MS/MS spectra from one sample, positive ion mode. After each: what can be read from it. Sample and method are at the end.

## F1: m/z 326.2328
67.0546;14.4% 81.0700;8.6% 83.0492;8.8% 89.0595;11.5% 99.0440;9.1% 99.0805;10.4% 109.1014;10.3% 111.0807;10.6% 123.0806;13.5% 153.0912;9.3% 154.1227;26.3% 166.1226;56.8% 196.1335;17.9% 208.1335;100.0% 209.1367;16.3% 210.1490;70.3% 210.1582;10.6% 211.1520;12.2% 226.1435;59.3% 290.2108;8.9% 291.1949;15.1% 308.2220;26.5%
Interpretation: Ion C18H32NO4+, likely [M+H]+ of C18H31NO4; structure open. It comes off at 261 s.
Peak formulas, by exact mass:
  308.2220 C18H30NO3+
  291.1949 C18H27O3+
  290.2108 C18H28NO2+
  226.1435 C12H20NO3+
  210.1490 C12H20NO2+
  208.1335 C12H18NO2+
  196.1335 C11H18NO2+
  166.1226 C10H16NO+
  154.1227 C9H16NO+
  153.0912 C9H13O2+
  123.0806 C8H11O+
  111.0807 C7H11O+
  109.1014 C8H13+
  99.0805 C6H11O+
  99.0440 C5H7O2+
  83.0492 C5H7O+
  81.0700 C6H9+
  67.0546 C5H7+

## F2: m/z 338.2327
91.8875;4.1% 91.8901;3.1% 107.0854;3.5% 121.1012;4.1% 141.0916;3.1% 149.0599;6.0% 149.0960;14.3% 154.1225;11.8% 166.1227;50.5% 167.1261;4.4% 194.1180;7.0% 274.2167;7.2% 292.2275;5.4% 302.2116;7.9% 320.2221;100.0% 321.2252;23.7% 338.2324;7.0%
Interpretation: Ion C19H32NO4+, likely [M+H]+ of C19H31NO4; structure open. It comes off at 258 s.
Peak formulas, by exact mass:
  338.2324 C19H32NO4+ (precursor)
  320.2221 C19H30NO3+
  302.2116 C19H28NO2+
  292.2275 C18H30NO2+
  274.2167 C18H28NO+
  194.1180 C11H16NO2+
  166.1227 C10H16NO+
  154.1225 C9H16NO+
  149.0960 C10H13O+
  149.0599 C9H9O2+
  121.1012 C9H13+

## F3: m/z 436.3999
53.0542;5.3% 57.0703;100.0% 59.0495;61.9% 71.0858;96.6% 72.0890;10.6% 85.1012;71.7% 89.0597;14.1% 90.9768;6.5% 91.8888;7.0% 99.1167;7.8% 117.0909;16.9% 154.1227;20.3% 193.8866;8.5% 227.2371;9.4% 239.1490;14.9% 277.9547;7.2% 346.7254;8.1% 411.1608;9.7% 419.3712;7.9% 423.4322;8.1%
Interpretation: Ion formula C24H54NO5+; adduct and structure open. Likely class: Organooxygen compounds. It comes off at 435 s.
Peak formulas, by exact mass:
  227.2371 C15H31O+
  154.1227 C9H16NO+
  117.0909 C6H13O2+
  99.1167 C7H15+
  85.1012 C6H13+
  71.0858 C5H11+
  59.0495 C3H7O+
  57.0703 C4H9+

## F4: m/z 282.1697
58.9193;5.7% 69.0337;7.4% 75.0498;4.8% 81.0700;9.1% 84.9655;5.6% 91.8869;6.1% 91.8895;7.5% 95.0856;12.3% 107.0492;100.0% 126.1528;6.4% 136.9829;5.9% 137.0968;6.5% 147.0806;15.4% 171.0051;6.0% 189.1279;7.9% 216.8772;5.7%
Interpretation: Ion formula C15H24NO4+; adduct and structure open. It comes off at 246 s.
Peak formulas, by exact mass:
  189.1279 C13H17O+
  147.0806 C10H11O+
  137.0968 C9H13O+
  107.0492 C7H7O+
  95.0856 C7H11+
  81.0700 C6H9+
  69.0337 C4H5O+

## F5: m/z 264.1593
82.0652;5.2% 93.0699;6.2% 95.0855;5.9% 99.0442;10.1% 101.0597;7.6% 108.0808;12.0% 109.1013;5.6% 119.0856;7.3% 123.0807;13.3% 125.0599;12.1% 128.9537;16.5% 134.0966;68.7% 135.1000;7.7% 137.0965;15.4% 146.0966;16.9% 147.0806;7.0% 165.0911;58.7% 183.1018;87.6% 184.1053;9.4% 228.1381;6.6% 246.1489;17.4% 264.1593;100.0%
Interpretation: Ion formula C15H22NO3+; adduct and structure open. It comes off at 250 s.
Peak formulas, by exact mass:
  264.1593 C15H22NO3+ (precursor)
  246.1489 C15H20NO2+
  228.1381 C15H18NO+
  183.1018 C10H15O3+
  165.0911 C10H13O2+
  147.0806 C10H11O+
  146.0966 C10H12N+
  137.0965 C9H13O+
  134.0966 C9H12N+
  125.0599 C7H9O2+
  123.0807 C8H11O+
  119.0856 C9H11+
  109.1013 C8H13+
  108.0808 C7H10N+
  101.0597 C5H9O2+
  99.0442 C5H7O2+
  95.0855 C7H11+
  93.0699 C7H9+
  82.0652 C5H8N+

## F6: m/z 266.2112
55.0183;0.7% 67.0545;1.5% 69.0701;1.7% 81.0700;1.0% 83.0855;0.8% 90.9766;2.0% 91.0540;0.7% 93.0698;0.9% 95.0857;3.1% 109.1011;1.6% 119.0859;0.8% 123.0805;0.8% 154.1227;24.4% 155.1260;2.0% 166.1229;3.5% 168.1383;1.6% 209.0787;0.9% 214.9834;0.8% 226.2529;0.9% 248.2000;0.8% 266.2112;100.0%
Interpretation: Ion formula C16H28NO2+; adduct and structure open. It comes off at 295 s.
Peak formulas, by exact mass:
  266.2112 C16H28NO2+ (precursor)
  168.1383 C10H18NO+
  166.1229 C10H16NO+
  154.1227 C9H16NO+
  109.1011 C8H13+
  95.0857 C7H11+
  81.0700 C6H9+
  69.0701 C5H9+
  67.0545 C5H7+

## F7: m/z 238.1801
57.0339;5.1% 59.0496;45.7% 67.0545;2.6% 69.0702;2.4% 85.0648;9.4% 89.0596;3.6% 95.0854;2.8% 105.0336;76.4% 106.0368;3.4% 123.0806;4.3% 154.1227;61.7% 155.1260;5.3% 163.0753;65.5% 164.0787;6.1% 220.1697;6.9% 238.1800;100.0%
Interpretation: Ion formula C14H24NO2+; adduct and structure open. It comes off at 252 s.
Peak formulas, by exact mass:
  238.1800 C14H24NO2+ (precursor)
  220.1697 C14H22NO+
  154.1227 C9H16NO+
  123.0806 C8H11O+
  105.0336 C7H5O+
  85.0648 C5H9O+
  59.0496 C3H7O+
  57.0339 C3H5O+

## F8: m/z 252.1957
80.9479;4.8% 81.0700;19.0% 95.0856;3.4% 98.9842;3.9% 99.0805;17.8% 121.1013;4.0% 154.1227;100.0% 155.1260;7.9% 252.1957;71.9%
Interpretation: Ion formula C15H26NO2+; adduct and structure open. It comes off at 275 s.
Peak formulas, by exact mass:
  252.1957 C15H26NO2+ (precursor)
  154.1227 C9H16NO+
  99.0805 C6H11O+
  81.0700 C6H9+

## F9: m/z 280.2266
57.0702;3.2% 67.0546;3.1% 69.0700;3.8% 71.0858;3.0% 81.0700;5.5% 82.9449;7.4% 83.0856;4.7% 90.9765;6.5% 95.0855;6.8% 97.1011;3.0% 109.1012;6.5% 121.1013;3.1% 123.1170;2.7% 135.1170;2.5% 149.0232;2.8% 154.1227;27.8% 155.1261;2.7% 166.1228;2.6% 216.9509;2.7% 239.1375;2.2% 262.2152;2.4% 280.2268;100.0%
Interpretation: Ion formula C17H30NO2+; adduct and structure open. It comes off at 312 s.
Peak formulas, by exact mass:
  280.2268 C17H30NO2+ (precursor)
  166.1228 C10H16NO+
  154.1227 C9H16NO+
  135.1170 C10H15+
  123.1170 C9H15+
  121.1013 C9H13+
  109.1012 C8H13+
  97.1011 C7H13+
  95.0855 C7H11+
  83.0856 C6H11+
  81.0700 C6H9+
  71.0858 C5H11+
  69.0700 C5H9+
  67.0546 C5H7+
  57.0702 C4H9+

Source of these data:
Species: Homo sapiens
Acquired on: Q Exactive
Study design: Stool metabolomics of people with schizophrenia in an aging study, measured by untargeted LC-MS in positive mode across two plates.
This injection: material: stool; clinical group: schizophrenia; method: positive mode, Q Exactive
Title: Schizophrenia and aging study
Accession: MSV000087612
